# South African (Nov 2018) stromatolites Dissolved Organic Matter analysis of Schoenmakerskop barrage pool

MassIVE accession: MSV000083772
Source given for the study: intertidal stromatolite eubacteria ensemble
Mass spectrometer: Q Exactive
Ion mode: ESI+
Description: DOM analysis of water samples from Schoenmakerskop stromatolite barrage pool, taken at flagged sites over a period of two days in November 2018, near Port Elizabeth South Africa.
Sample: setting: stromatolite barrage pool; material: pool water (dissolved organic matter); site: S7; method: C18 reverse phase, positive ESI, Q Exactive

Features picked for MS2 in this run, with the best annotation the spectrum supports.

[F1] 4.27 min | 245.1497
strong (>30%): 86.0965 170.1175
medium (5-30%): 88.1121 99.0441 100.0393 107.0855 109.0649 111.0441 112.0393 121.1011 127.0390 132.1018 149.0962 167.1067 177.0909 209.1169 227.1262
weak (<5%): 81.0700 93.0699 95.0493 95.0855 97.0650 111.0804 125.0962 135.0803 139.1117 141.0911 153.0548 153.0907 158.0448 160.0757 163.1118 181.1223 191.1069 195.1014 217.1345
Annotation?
Likely formula C11H20N2O4 ([M+H]+, ion C11H21N2O4+). (p = 0.96).
Peaks:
  81.0700 = C6H9+
  86.0965 = C5H12N+
  88.1121 = C5H14N+
  95.0493 = C6H7O+
  99.0441 = C5H7O2+
  100.0393 = C4H6NO2+
  107.0855 = C8H11+
  109.0649 = C7H9O+
  111.0441 = C6H7O2+
  111.0804 = C7H11O+
  112.0393 = C5H6NO2+
  125.0962 = C8H13O+
  127.0390 = C6H7O3+
  132.1018 = C6H14NO2+
  135.0803 = C9H11O+
  141.0911 = C8H13O2+
  149.0962 = C10H13O+ (CH8N2O3 lost)
  153.0548 = C8H9O3+ (C3H12N2O lost)
  158.0448 = C6H8NO4+ (C5H13N lost)
  167.1067 = C10H15O2+ (CH6N2O2 lost)
  170.1175 = C9H16NO2+ (C2H5NO2 lost)

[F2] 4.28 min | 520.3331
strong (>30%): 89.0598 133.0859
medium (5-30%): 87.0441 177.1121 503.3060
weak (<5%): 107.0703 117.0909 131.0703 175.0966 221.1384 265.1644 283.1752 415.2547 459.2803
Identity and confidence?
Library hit: undecaethylene glycol; C22H46O12; [M+NH4]+; OCCOCCOCCOCCOCCOCCOCCOCCOCCOCCOCCO.
Peaks:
  87.0441 = C4H7O2+
  89.0598 = C4H9O2+ (piece *CCOCCO)
  131.0703 = C6H11O3+
  175.0966 = C8H15O4+
  177.1121 = C8H17O4+ (piece *CCOCCOCCOCCO)
  221.1384 = C10H21O5+ (piece *CCOCCOCCOCCOCCO)
  503.3060 = C22H47O12+ (NH3 lost)

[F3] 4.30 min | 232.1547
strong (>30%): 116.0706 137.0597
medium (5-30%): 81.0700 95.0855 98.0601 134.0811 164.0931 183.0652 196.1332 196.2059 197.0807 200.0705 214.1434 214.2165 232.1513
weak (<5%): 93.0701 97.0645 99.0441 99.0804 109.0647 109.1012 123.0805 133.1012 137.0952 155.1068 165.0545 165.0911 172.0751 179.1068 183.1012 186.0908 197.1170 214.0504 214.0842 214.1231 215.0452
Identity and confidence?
The ion is C11H22NO4+. (p = 1.00).
Peaks:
  81.0700 = C6H9+
  95.0855 = C7H11+
  98.0601 = C5H8NO+
  99.0441 = C5H7O2+
  116.0706 = C5H10NO2+
  134.0811 = C5H12NO3+ (C6H10O lost)
  137.0597 = C8H9O2+ (C3H13NO2 lost)
  196.1332 = C11H18NO2+ (2 H2O lost)
  197.1170 = C11H17O3+ (H2O + NH3 lost)
  214.1434 = C11H20NO3+ (H2O lost)

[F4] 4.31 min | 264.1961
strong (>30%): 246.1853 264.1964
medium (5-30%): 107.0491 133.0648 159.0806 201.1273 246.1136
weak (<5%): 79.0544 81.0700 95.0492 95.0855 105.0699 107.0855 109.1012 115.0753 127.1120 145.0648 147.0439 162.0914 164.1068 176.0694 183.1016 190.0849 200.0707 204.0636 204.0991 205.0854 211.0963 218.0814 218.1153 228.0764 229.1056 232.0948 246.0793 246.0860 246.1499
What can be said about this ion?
Formula C16H25NO2, ion [M+H]+. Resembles Desvenlafaxine (CN(C)CC(c1ccc(O)cc1)C1(O)CCCCC1) but not peak for peak; possibly an isomer.
Peaks:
  133.0648 = C9H9O+
  145.0648 = C10H9O+
  164.1068 = C10H14NO+
  201.1273 = C14H17O+ (C2H9NO lost)
  246.1853 = C16H24NO+ (H2O lost)
  264.1964 = precursor

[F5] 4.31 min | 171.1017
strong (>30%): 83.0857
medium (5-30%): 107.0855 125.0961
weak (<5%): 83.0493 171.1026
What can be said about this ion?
The ion is C9H15O3+. (p = 1.00).
Peaks:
  83.0857 = C6H11+ (C3H4O3 lost)
  107.0855 = C8H11+ (CH2O2 + H2O lost)
  125.0961 = C8H13O+ (CH2O2 lost)
  171.1026 = precursor
Chance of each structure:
  Azelaic acid, O=C(O)CCCCCCCC(=O)O as [M+H-H2O]+ (0.30)
  3-Hexenyl pyruvate, CCC=CCCOC(=O)C(C)=O as [M+H]+ (0.03)
  none of these (0.67)

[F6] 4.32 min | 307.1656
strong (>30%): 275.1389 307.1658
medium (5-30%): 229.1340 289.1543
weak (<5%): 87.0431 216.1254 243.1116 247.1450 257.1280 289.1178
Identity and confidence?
Likely formula C16H22N2O4 ([M+H]+, ion C16H23N2O4+). (p = 0.76).
Peaks:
  229.1340 = C14H17N2O+ (C2H6O3 lost)
  257.1280 = C15H17N2O2+ (CH6O2 lost)
  275.1389 = C15H19N2O3+ (CH4O lost)
  289.1543 = C16H21N2O3+ (H2O lost)
  307.1658 = precursor

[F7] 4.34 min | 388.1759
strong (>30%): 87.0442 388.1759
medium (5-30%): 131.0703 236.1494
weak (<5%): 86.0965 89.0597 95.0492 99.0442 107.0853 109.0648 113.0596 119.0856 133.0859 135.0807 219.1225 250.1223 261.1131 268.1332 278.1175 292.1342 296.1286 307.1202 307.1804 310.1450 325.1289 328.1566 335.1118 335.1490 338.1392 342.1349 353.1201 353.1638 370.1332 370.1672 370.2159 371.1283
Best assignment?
The ion is C21H26NO6+. (p = 0.96).
Peaks:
  86.0965 = C5H12N+
  87.0442 = C4H7O2+
  95.0492 = C6H7O+
  99.0442 = C5H7O2+
  107.0853 = C8H11+
  109.0648 = C7H9O+
  113.0596 = C6H9O2+
  119.0856 = C9H11+
  131.0703 = C6H11O3+
  135.0807 = C9H11O+
  219.1225 = C10H19O5+
  250.1223 = C17H16NO+
  268.1332 = C17H18NO2+
  278.1175 = C18H16NO2+
  292.1342 = C19H18NO2+ (C2H8O4 lost)
  296.1286 = C18H18NO3+ (C3H8O3 lost)
  335.1490 = C18H23O6+ (C3H3N lost)
  338.1392 = C20H20NO4+ (CH6O2 lost)
  388.1759 = precursor

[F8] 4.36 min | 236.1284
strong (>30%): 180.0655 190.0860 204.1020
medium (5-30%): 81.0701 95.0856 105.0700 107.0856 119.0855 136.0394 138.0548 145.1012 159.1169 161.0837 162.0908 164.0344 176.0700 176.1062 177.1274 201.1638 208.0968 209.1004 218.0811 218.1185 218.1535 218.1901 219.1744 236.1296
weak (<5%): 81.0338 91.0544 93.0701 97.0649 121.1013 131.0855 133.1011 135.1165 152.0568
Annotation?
Likely formula C13H17NO3 ([M+H]+, ion C13H18NO3+). (p = 0.85).
Peaks:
  81.0338 = C5H5O+
  81.0701 = C6H9+
  93.0701 = C7H9+
  95.0856 = C7H11+
  105.0700 = C8H9+
  107.0856 = C8H11+
  119.0855 = C9H11+
  136.0394 = C7H6NO2+
  138.0548 = C7H8NO2+ (C6H10O lost)
  145.1012 = C11H13+ (C2H5NO3 lost)
  159.1169 = C12H15+ (CH3NO3 lost)
  162.0908 = C10H12NO+ (C3H6O2 lost)
  164.0344 = C8H6NO3+ (C5H12 lost)
  176.0700 = C10H10NO2+ (C3H8O lost)
  176.1062 = C11H14NO+ (C2H4O2 lost)
  177.1274 = C12H17O+ (CHNO2 lost)
  180.0655 = C9H10NO3+ (C4H8 lost)
  190.0860 = C11H12NO2+ (C2H6O lost)
  204.1020 = C12H14NO2+ (CH4O lost)
  208.0968 = C11H14NO3+ (C2H4 lost)
  236.1296 = precursor

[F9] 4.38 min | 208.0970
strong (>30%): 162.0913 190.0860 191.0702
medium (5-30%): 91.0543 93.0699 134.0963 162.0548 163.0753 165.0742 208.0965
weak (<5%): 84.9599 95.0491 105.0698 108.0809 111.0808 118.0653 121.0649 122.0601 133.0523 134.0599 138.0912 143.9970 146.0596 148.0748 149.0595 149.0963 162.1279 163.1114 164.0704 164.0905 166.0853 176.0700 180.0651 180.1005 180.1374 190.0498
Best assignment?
Likely formula C11H13NO3 ([M+H]+, ion C11H14NO3+). (p = 0.84).
Peaks:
  91.0543 = C7H7+
  93.0699 = C7H9+
  134.0963 = C9H12N+ (C2H2O3 lost)
  162.0548 = C9H8NO2+ (C2H6O lost)
  162.0913 = C10H12NO+ (CH2O2 lost)
  163.0753 = C10H11O2+ (CH3NO lost)
  190.0860 = C11H12NO2+ (H2O lost)
  191.0702 = C11H11O3+ (NH3 lost)
  208.0965 = precursor

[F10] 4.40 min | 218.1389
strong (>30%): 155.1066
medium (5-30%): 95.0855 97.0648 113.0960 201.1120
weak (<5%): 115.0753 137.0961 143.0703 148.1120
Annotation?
The ion is C10H20NO4+. (p = 1.00).
Peaks:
  95.0855 = C7H11+
  97.0648 = C6H9O+
  113.0960 = C7H13O+
  115.0753 = C6H11O2+
  143.0703 = C7H11O3+ (C3H9NO lost)
  155.1066 = C9H15O2+ (CH5NO2 lost)
  201.1120 = C10H17O4+ (NH3 lost)

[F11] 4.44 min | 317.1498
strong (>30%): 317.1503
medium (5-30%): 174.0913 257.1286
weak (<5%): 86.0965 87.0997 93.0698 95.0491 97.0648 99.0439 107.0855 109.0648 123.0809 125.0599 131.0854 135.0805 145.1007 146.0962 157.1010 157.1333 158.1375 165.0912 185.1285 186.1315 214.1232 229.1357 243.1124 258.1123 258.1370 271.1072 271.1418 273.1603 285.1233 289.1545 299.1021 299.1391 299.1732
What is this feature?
The ion is C17H21N2O4+. (p = 0.99).
Peaks:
  86.0965 = C5H12N+
  146.0962 = C10H12N+
  174.0913 = C11H12NO+
  257.1286 = C15H17N2O2+ (C2H4O2 lost)
  258.1123 = C15H16NO3+ (C2H5NO lost)
  271.1072 = C15H15N2O3+ (C2H6O lost)
  273.1603 = C16H21N2O2+ (CO2 lost)
  285.1233 = C16H17N2O3+ (CH4O lost)
  299.1391 = C17H19N2O3+ (H2O lost)
  317.1503 = precursor

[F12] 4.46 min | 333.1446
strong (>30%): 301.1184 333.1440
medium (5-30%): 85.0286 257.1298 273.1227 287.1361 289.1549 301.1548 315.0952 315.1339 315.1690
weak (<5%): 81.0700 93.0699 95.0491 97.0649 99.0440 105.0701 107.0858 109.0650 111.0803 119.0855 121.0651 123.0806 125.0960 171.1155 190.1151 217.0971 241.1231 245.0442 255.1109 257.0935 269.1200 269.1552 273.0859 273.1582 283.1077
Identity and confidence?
Tentative composition C17H21N2O5+. (p = 0.59).
Peaks:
  81.0700 = C6H9+
  85.0286 = C4H5O2+
  93.0699 = C7H9+
  95.0491 = C6H7O+
  97.0649 = C6H9O+
  99.0440 = C5H7O2+
  105.0701 = C8H9+
  107.0858 = C8H11+
  109.0650 = C7H9O+
  111.0803 = C7H11O+
  119.0855 = C9H11+
  121.0651 = C8H9O+
  125.0960 = C8H13O+
  217.0971 = C12H13N2O2+
  241.1231 = C16H17O2+ (CH4N2O3 lost)
  245.0442 = C13H9O5+ (C4H12N2 lost)
  255.1109 = C12H17NO5+•
  273.1227 = C15H17N2O3+ (C2H4O2 lost)
  283.1077 = C16H15N2O3+ (CH6O2 lost)
  289.1549 = C16H21N2O3+ (CO2 lost)
  301.1184 = C16H17N2O4+ (CH4O lost)
  315.1339 = C17H19N2O4+ (H2O lost)
  333.1440 = precursor
